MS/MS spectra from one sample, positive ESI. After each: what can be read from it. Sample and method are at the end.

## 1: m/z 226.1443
166.1230;999(C10H16NO+ (C2H4O2 lost)) 226.1440;978(C12H20NO3+ precursor) 194.1179;959(C11H16NO2+ (CH4O lost)) 121.1016;736(C9H13+)
150.0916;179(C9H12NO+ (C3H8O2 lost)) 212.1287;101(C11H18NO3+ (CH2 lost)) 93.0706;92(C7H9+) 122.0968;67(C8H12N+)
79.0551;57(C6H7+) 148.1124;49(C10H14N+ (C2H6O3 lost)) 120.0817;38 161.9694;23
117.9799;23
ID: Ion C12H20NO3+, likely [M+H]+ of C12H19NO3; structure open. RT 2.3 min.

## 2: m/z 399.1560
353.1501;999(C20H21N2O4+ (CH2O2 lost)) 282.0767;879(C16H12NO4+) 148.0396;671(C8H6NO2+) 367.1294;551(C20H19N2O5+ (CH4O lost))
254.1180;452(C16H16NO2+) 399.1525;417(C21H23N2O6+ precursor) 339.1342;278(C19H19N2O4+ (C2H4O2 lost)) 178.0864;212(C10H12NO2+)
225.0790;140(C14H11NO2+•) 381.1450;138(C21H21N2O5+ (H2O lost)) 252.1019;129(C16H14NO2+) 254.0815;103(C15H12NO3+)
174.0555;102(C10H8NO2+) 321.1246;98(C19H17N2O3+ (C2H6O3 lost)) 293.1296;87(C18H17N2O2+) 269.0927;87(C15H13N2O3+)
150.0913;82(C9H12NO+) 311.1373;72
ID: Composition C21H23N2O6+; not identified further. RT 2.3 min.

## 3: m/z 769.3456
385.1763;999(C21H25N2O5+) 144.0811;529(C10H10N+) 367.1657;355(C21H23N2O4+) 307.1443;108(C19H19N2O2+)
335.1390;80(C20H19N2O3+) 325.1552;56(C19H21N2O3+) 254.0809;52 279.1494;46(C18H19N2O+)
769.3430;32(C42H49N4O10+ precursor) 229.0979;30 353.1502;27 349.1558;15
130.0660;14 114.0920;14 317.1288;14 289.1337;13
171.0922;13 339.1688;13
ID: Composition C42H49N4O10+; not identified further. Another ion of the same compound would help confirm this. RT 2.4 min.

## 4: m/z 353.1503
353.1497;999(C20H21N2O4+ precursor) 307.1444;401(C19H19N2O2+ (CH2O2 lost)) 247.1232;397(C17H15N2+) 170.0604;326(C11H8NO+)
220.1126;260(C16H14N+) 293.1285;256(C18H17N2O2+ (C2H4O2 lost)) 230.0790;212 202.0866;197(C12H12NO2+)
280.1339;152(C18H18NO2+ (C2H3NO2 lost)) 248.1073;140(C17H14NO+) 275.1194;131(C18H15N2O+ (C2H6O3 lost)) 265.1343;96(C17H17N2O+ (C3H4O3 lost))
266.1186;90(C17H16NO2+ (C3H5NO2 lost)) 174.0918;89(C11H12NO+) 122.0605;86(C7H8NO+) 194.0610;79(C13H8NO+)
94.0658;78(C6H8N+) 106.0655;73(C7H8N+)
ID: Composition C20H21N2O4+; not identified further. RT 2.5 min.

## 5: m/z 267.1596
183.1019;999(C10H15O3+ (C5H8O lost)) 165.0914;368(C10H13O2+) 249.1483;198(C15H21O3+ (H2O lost)) 99.0448;187(C5H7O2+)
125.0600;182(C7H9O2+) 191.1070;159(C12H15O2+ (C3H8O2 lost)) 267.1591;152(C15H23O4+ precursor) 231.1378;141(C15H19O2+ (2 H2O lost))
189.1276;134(C13H17O+ (C2H6O3 lost)) 209.1177;122(C12H17O3+ (C3H6O lost)) 93.0706;119(C7H9+) 123.0809;117(C8H11O+)
171.1170;98(C13H15+ (C2H8O4 lost)) 95.0862;90(C7H11+) 137.0963;89(C9H13O+) 81.0706;79(C6H9+)
105.0705;78(C8H9+) 101.0602;74(C5H9O2+)
ID: Composition C15H23O4+; not identified further. RT 2.5 min.

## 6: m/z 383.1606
383.1601;999(C21H23N2O5+ precursor) 122.0968;783(C8H12N+) 355.1656;768(C20H23N2O4+ (CO lost)) 323.1395;447(C19H19N2O3+ (C2H4O2 lost))
253.0609;331(C14H9N2O3+) 295.1445;328(C18H19N2O2+ (C3H4O3 lost)) 214.0499;113(C12H8NO3+) 99.0448;105(C5H7O2+)
327.1703;81(C19H23N2O3+ (C2O2 lost)) 185.0837;66 277.1338;64(C18H17N2O+) 252.1385;62(C17H18NO+)
160.0757;56(C10H10NO+) 337.1546;54(C20H21N2O3+ (CH2O2 lost)) 71.0500;52(C4H7O+) 267.1510;47(C17H19N2O+)
252.0660;45(C15H10NO3+) 108.0814;44(C7H10N+)
ID: Composition C21H23N2O5+; not identified further. RT 2.6 min.

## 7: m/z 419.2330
419.2349;999(C26H31N2O3+ precursor) 391.2383;195(C25H31N2O2+ (CO lost)) 255.1131;120(C15H15N2O2+) 208.1124;52(C15H14N+)
266.1544;41(C18H20NO+) 210.1278;40(C15H16N+) 294.1490;31(C19H20NO2+) 99.0448;29(C5H7O2+)
121.0890;23(C8H11N+•) 401.2265;21 152.1072;21(C9H14NO+) 181.0886;20(C13H11N+•)
252.1395;20(C17H18NO+) 285.1613;16(C17H21N2O2+) 107.0862;15(C8H11+) 138.0915;9(C8H12NO+)
108.0814;9(C7H10N+) 209.1201;9
ID: Tentative composition C26H31N2O3+. RT 2.6 min.

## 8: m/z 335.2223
335.2224;999(C20H31O4+ precursor) 125.0964;602(C8H13O+) 317.2118;443(C20H29O3+ (H2O lost)) 277.1443;416(C16H21O4+ (C4H10 lost))
123.0808;373(C8H11O+) 253.1799;373(C15H25O3+ (C5H6O lost)) 85.0657;334(C5H9O+) 107.0861;297(C8H11+)
151.1121;284(C10H15O+) 111.0810;247(C7H11O+) 95.0862;241(C7H11+) 109.0652;236(C7H9O+)
93.0705;224(C7H9+) 135.0804;210(C9H11O+) 149.0963;199(C10H13O+) 317.1748;193
151.0756;192(C9H11O2+) 99.0448;180(C5H7O2+)
ID: Composition C20H31O4+; not identified further. RT 2.6 min.

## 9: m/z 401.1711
355.1653;999(C20H23N2O4+ (CH2O2 lost)) 401.1703;831(C21H25N2O6+ precursor) 122.0968;691(C8H12N+) 323.1393;549(C19H19N2O3+ (C2H6O3 lost))
160.0758;380(C10H10NO+) 383.1595;317(C21H23N2O5+ (H2O lost)) 295.1448;222(C18H19N2O2+) 214.0499;135(C12H8NO3+)
158.0601;115(C10H8NO+) 369.1443;110(C20H21N2O5+ (CH4O lost)) 150.0914;107(C9H12NO+) 204.0663;97(C11H10NO3+)
84.0816;92(C5H10N+) 119.0495;91(C8H7O+) 177.1027;85(C10H13N2O+) 277.1343;80(C18H17N2O+)
341.1489;78(C19H21N2O4+ (C2H4O2 lost)) 337.1559;49(C20H21N2O3+ (CH2O2 + H2O lost))
ID: Ion C21H25N2O6+, likely [M+H]+ of C21H24N2O6; structure open. RT 2.7 min.

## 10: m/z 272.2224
133.1014;999(C10H13+) 167.1433;795(C11H19O+) 71.0500;723(C4H7O+) 219.1744;677(C15H23O+ (2 H2O + NH3 lost))
149.1326;403(C11H17+) 81.0706;350(C6H9+) 143.1069;348(C8H15O2+) 95.0862;324(C7H11+)
125.0965;276(C8H13O+) 105.0704;267(C8H9+) 109.1016;236(C8H13+) 237.1850;216(C15H25O2+ (H2O + NH3 lost))
93.0705;216(C7H9+) 107.0860;208(C8H11+) 121.1016;198(C9H13+) 99.0811;152(C6H11O+)
201.1639;149(C15H21+ (H9NO3 lost)) 151.1119;147
ID: Ion C15H30NO3+, likely [M+NH4]+ of C15H26O3; structure open. RT 2.7 min.

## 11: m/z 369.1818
369.1815;999(C21H25N2O4+ precursor) 309.1603;511(C19H21N2O2+ (C2H4O2 lost)) 239.0819;288(C14H11N2O2+) 160.0761;280(C10H10NO+)
186.0915;117(C12H12NO+) 187.0877;89(C11H11N2O+) 337.1567;49(C20H21N2O3+ (CH4O lost)) 212.0711;47(C13H10NO2+)
319.1442;44(C20H19N2O2+ (CH6O2 lost)) 252.1397;44(C17H18NO+) 232.0976;40(C13H14NO3+) 200.0706;40(C12H10NO2+)
172.0760;36(C11H10NO+) 184.0760;33(C12H10NO+) 351.1719;32(C21H23N2O3+ (H2O lost)) 138.0919;30(C8H12NO+)
136.0760;26(C8H10NO+) 244.0972;23(C14H14NO3+)
ID: Ion C21H25N2O4+, likely [M+H]+ of C21H24N2O4; structure open. RT 2.8 min.

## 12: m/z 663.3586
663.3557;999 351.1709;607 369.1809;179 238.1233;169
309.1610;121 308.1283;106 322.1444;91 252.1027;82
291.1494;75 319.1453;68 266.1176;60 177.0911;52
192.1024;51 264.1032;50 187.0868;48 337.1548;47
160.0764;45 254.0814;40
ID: Not annotated. RT 2.8 min.

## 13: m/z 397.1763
397.1759;999(C22H25N2O5+ precursor) 194.0813;183(C10H12NO3+) 128.0709;177(C6H10NO2+) 183.0917;130(C12H11N2+)
130.0654;112(C9H8N+) 144.0810;64(C10H10N+) 337.1555;63(C20H21N2O3+ (C2H4O2 lost)) 172.0757;58(C11H10NO+)
168.0659;55(C8H10NO3+) 266.1026;39(C13H16NO5+) 196.0974;32(C10H14NO3+) 158.0602;29(C10H8NO+)
264.1015;25(C17H14NO2+) 180.0806;17(C13H10N+) 248.0698;16 365.1500;16(C21H21N2O4+ (CH4O lost))
236.0907;15 184.0756;14(C12H10NO+)
ID: Ion C22H25N2O5+, likely [M+H]+ of C22H24N2O5; structure open. RT 2.8 min.

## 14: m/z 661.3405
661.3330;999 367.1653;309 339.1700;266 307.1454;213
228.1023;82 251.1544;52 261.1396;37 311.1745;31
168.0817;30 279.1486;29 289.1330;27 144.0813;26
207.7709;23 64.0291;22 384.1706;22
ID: Unassigned. RT 2.9 min.

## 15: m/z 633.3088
615.2968;999(C35H40FN4O5+ (H2O lost)) 633.3027;412(C35H42FN4O6+ precursor) 277.1334;267(C18H17N2O+) 144.0807;175(C10H10N+)
597.2838;168(C35H39N3O6+•) 303.1500;117 569.2905;87 211.0872;85
170.0597;80(C11H8NO+) 293.1283;71(C18H17N2O2+) 130.0652;59(C9H8N+) 138.0915;56(C8H12NO+)
295.1439;52(C18H19N2O2+) 587.2990;43 185.1073;42(C12H13N2+) 293.1651;41(C19H21N2O+)
160.0754;40(C10H10NO+) 249.1391;39
ID: Ion C35H42FN4O6+; neutral C35H41FN4O6, RDBE 17; structure open. RT 2.9 min.

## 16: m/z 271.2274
69.0708;999(C5H9+) 95.0863;765(C7H11+) 97.1019;747(C7H13+) 83.0864;691(C6H11+)
81.0707;658(C6H9+) 217.1956;413 235.2057;378(C16H27O+ (2 H2O lost)) 109.1018;376(C8H13+)
121.1016;372(C9H13+) 135.1170;358(C10H15+) 67.0552;346(C5H7+) 111.1175;343(C8H15+)
55.0553;327(C4H7+) 253.2164;289(C16H29O2+ (H2O lost)) 147.1172;277 133.1015;252
93.0706;251(C7H9+) 107.0860;231(C8H11+)
ID: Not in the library, but it fragments like FA 16:1 offset by +15.9949 = +O. (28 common, 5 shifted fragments) So [M+H]+ of C16H30O3. Reads as an extra oxygen (hydroxylated or oxidized form). The scaffold is a hypothesis. RT 3.0 min.

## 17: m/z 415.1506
415.1505;999(C21H23N2O7+ precursor) 190.0865;214(C11H12NO2+) 164.1075;160(C10H14NO+) 222.1125;128(C12H16NO3+)
397.1400;123(C21H21N2O6+ (H2O lost)) 119.0858;97(C9H11+) 312.0503;90(C16H10NO6+) 122.0967;90(C8H12N+)
162.0914;82(C10H12NO+) 108.0816;79(C7H10N+) 110.0968;64(C7H12N+) 107.0860;60(C8H11+)
299.1393;53(C17H19N2O3+) 386.1473;51(C20H22N2O6+•) 240.1236;49(C12H18NO4+) 148.0399;47(C8H6NO2+)
177.0912;45(C11H13O2+) 196.1336;40(C11H18NO2+)
ID: Ion C21H23N2O7+, likely [M+H]+ of C21H22N2O7; structure open. RT 3.0 min.

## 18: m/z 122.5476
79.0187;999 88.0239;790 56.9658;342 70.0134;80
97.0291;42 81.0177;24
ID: Unknown. RT 3.2 min.

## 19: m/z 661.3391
661.3383;999(C40H45N4O5+ precursor) 293.1647;118(C19H21N2O+) 228.1021;116(C14H14NO2+) 168.0810;114(C12H10N+)
349.1904;61(C22H25N2O2+) 144.0810;56(C10H10N+) 160.0759;51(C10H10NO+) 339.1720;48(C20H23N2O3+)
311.1760;48(C19H23N2O2+) 196.0762;48(C13H10NO+) 297.1606;47(C18H21N2O2+) 317.1655;47(C21H21N2O+)
363.2083;46(C23H27N2O2+) 214.0861;40(C13H12NO2+) 279.1492;39(C18H19N2O+) 615.3301;38
643.3295;37(C40H43N4O4+ (H2O lost)) 170.0605;35(C11H8NO+)
ID: Ion C40H45N4O5+, likely [M+H]+ of C40H44N4O5; structure open. RT 3.2 min.

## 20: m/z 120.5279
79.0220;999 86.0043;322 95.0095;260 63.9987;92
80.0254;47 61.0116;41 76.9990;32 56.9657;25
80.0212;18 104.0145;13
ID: Unknown. RT 3.3 min.

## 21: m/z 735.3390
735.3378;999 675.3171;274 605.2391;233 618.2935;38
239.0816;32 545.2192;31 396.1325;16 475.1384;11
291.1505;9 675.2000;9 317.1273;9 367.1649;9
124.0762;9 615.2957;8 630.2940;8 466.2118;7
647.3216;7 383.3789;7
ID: Unassigned. RT 3.4 min.

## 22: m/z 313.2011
137.0599;999(C8H9O2+) 277.1801;831(C17H25O3+ (2 H2O lost)) 295.1911;249(C17H27O4+ (H2O lost)) 81.0708;122(C6H9+)
249.1849;119(C16H25O2+ (CH2O2 + H2O lost)) 111.0445;115(C6H7O2+) 231.1747;104(C16H23O+ (CH6O4 lost)) 121.1015;96(C9H13+)
266.9117;81 161.0964;78(C11H13O+) 192.9108;76 95.0859;74(C7H11+)
133.1014;67(C10H13+) 147.1166;67(C11H15+) 84.9603;63 109.0654;62(C7H9O+)
203.1800;62(C15H23+) 93.0705;40(C7H9+)
ID: Composition C17H29O5+; not identified further. RT 3.4 min.

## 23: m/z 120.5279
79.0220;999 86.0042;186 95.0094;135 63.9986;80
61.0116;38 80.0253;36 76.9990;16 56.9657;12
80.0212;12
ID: Not annotated. RT 3.6 min.

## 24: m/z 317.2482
317.2475;999(C21H33O2+ precursor) 299.2370;992(C21H31O+ (H2O lost)) 255.2112;554(C19H27+ (C2H6O2 lost)) 281.2264;347(C21H29+ (2 H2O lost))
189.1642;302(C14H21+) 81.0706;294(C6H9+) 95.0863;267(C7H11+) 109.1018;220(C8H13+)
119.0857;210(C9H11+) 107.0860;207(C8H11+) 199.1486;204(C15H19+) 133.1012;200(C10H13+)
105.0705;198(C8H9+) 159.1171;197(C12H15+) 147.1169;190(C11H15+) 121.1013;185(C9H13+)
173.1326;171(C13H17+) 203.1802;151(C15H23+)
ID: Ion C21H33O2+, likely [M+H]+ of C21H32O2; structure open. Likely class: Steroids and steroid derivatives. RT 3.8 min.
Possible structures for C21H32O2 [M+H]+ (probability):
  21% 5beta-pregnan-3,20-dione, CC(=O)C1CCC2C3CCC4CC(=O)CCC4(C)C3CCC12C
  4% CC1OCC23CCC4C(CC=C5CC(O)CCC54C)C2CCC13
  3% CC(=O)C1CCC2C3CC=C4CC(O)CC(C)C4C3CCC12C
  3% CC(=O)C1CCC2(C)C(CCC3C4CCC(=O)C4(C)CCC32)C1
  69% not listed

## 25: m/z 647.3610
647.3581;999(C40H47N4O4+ precursor) 353.1855;985(C21H25N2O3+) 256.1329;300 321.1594;144(C20H21N2O2+)
196.1121;93(C14H14N+) 138.0912;53(C8H12NO+) 240.1017;46(C15H14NO2+) 216.1020;36
307.1798;32 335.1748;29 293.1635;29 156.0810;29
152.1069;28 214.0856;23 254.1179;20 295.1803;19
629.3472;19 144.0804;19
ID: Ion C40H47N4O4+, likely [M+H]+ of C40H46N4O4; structure open. RT 3.8 min.
Possible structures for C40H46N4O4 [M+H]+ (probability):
  13% CCC12CC34CC(C(=O)OC)=C5Nc6ccccc6C5(CCN3C1C1CC3(CC)C5OC5CN5CCC6(c7ccccc7NC16O2)C53)C4 (in silico)
  3% Criophylline, CCC12CC(C(=O)OC)C3=Nc4ccccc4C34CCN(C(c3ccc5c(c3)C3CCN6CC7OC7C7(CC)CCC3(N5)C67)C3OC31)C42
  84% not listed

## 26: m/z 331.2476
295.2265;999(C18H31O3+ (2 H2O lost)) 95.0861;437(C7H11+) 235.2053;387(C16H27O+ (C2H8O4 lost)) 81.0704;350(C6H9+)
135.1169;335(C10H15+) 253.2158;329(C16H29O2+ (C2H6O3 lost)) 121.1011;304(C9H13+) 69.0706;250(C5H9+)
67.0551;233(C5H7+) 98.9846;222 97.1018;220(C7H13+) 217.1949;203(C16H25+)
109.1013;175(C8H13+) 83.0861;161(C6H11+) 107.0859;159(C8H11+) 93.0703;158(C7H9+)
147.1168;140(C11H15+) 123.1170;134(C9H15+)
ID: Ion C18H35O5+, likely [M+H]+ of C18H34O5; structure open. RT 3.8 min.

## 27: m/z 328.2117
99.0445;999(C5H7O2+) 311.1856;248(C17H27O5+ (NH3 lost)) 71.0499;220(C4H7O+) 93.0702;123(C7H9+)
328.2115;55(C17H30NO5+ precursor) 91.0546;42(C7H7+) 111.0805;38 311.2215;35
293.2109;23 275.1999;19 85.0653;16 83.0859;16
81.0704;16 95.0861;15 107.0856;14 159.1161;13
95.0493;13 98.9845;13
ID: Ion C17H30NO5+, likely [M+NH4]+ of C17H26O5; structure open. Likely class: Carboxylic acids and derivatives. RT 3.9 min.

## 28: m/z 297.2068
279.1961;999(C17H27O3+ (H2O lost)) 297.2067;623(C17H29O4+ precursor) 251.2010;615(C16H27O2+ (CH2O2 lost)) 233.1905;303(C16H25O+ (CH2O2 + H2O lost))
111.0447;282(C6H7O2+) 95.0863;224(C7H11+) 125.0602;223(C7H9O2+) 69.0709;221(C5H9+)
81.0708;188(C6H9+) 107.0861;150(C8H11+) 109.1019;148(C8H13+) 181.1224;136(C11H17O2+)
121.1017;136(C9H13+) 177.1280;133(C12H17O+) 195.1385;129(C12H19O2+) 135.1173;125(C10H15+)
123.1171;119(C9H15+) 163.1121;118(C11H15O+)
ID: Composition C17H29O4+; not identified further. RT 3.9 min.

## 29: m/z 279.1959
251.2007;999(C16H27O2+ (CO lost)) 95.0864;894(C7H11+) 81.0708;864(C6H9+) 67.0552;616(C5H7+)
111.0446;613(C6H7O2+) 279.1962;607(C17H27O3+ precursor) 69.0709;601(C5H9+) 233.1905;510(C16H25O+ (CH2O2 lost))
121.1017;505(C9H13+) 125.0602;486(C7H9O2+) 107.0863;474(C8H11+) 109.1019;415(C8H13+)
93.0707;399(C7H9+) 123.1172;333(C9H15+) 83.0862;310(C6H11+) 205.1958;308(C15H25+ (C2H2O3 lost))
163.1124;279(C11H15O+) 177.1279;256(C12H17O+)
ID: Composition C17H27O3+; not identified further. Co-elutes with scan 28, which gives this ion as a fragment: possibly formed in the source. RT 3.9 min.

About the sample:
Source: Tabernaemontana bovina
Instrument: Q Exactive
Study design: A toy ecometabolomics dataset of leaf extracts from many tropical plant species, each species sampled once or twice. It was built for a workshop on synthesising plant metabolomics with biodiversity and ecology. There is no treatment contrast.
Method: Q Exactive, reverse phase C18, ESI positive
Extract: ethyl acetate (100%)
Material: leaves
Dataset: sdiv ecometabolomics toydataset
Keywords: ecometabolomics
